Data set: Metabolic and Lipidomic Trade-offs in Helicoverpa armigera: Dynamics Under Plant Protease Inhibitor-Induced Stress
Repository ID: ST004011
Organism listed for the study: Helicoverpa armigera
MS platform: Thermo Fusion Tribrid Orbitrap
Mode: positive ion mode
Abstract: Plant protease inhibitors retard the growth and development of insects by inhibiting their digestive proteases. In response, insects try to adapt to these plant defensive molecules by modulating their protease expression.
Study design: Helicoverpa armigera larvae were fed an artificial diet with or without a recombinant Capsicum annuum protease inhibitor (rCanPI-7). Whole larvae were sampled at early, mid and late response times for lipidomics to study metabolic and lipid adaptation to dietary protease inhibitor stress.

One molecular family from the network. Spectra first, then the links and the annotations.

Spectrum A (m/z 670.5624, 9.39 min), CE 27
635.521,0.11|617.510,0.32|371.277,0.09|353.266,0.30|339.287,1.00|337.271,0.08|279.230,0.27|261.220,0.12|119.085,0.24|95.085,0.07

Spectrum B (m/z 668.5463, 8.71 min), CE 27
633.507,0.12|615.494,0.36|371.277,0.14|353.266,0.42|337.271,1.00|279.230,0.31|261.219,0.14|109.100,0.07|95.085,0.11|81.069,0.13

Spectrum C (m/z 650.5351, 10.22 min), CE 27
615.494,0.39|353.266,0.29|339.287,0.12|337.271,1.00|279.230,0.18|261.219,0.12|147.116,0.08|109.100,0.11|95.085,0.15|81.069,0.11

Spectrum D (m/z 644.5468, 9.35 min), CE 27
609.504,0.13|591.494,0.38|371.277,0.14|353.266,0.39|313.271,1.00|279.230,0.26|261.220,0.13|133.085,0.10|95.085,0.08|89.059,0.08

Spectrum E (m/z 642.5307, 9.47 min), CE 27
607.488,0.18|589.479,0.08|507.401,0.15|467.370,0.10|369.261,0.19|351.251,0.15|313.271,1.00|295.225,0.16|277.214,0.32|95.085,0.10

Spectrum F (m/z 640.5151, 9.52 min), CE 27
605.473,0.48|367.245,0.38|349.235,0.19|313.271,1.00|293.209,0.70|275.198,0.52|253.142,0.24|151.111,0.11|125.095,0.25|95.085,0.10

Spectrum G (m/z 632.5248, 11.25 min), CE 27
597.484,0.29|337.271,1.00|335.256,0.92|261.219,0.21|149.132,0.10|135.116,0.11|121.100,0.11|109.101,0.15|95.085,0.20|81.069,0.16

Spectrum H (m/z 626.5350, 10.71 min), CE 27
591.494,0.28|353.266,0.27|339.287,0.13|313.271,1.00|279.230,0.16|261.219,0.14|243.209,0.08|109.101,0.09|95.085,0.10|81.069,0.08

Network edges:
H to C: +24.000, +C2
G to C: +18.010, +H2O
C to B: +18.011, +H2O
H to E: +15.996, +O
H to F: +13.980, +O -H2
B to A: +2.016, +H2
D to B: +24.000, +C2

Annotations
C: C39H72NO6+; most likely C39H68O6 as [M+NH4]+. No structure assigned. Likely class: Glycerolipids.
H: Ion formula probably C37H72NO6+.
G: Main product ions: 597.484 C39H65O4+, 337.271 C21H37O3+, 335.256 C21H35O3+. Level 3: DG 18:2_18:3 | C39H66O5 | [M+NH4]+.
B: Fragment formulas: 353.266 C21H37O4+, 337.271 C21H37O3+. The ion is C39H74NO7+.
E: The ion is C37H72NO7+.
F: The ion is C37H70NO7+.
A: The ion is C39H76NO7+.
D: The ion is C37H74NO7+.
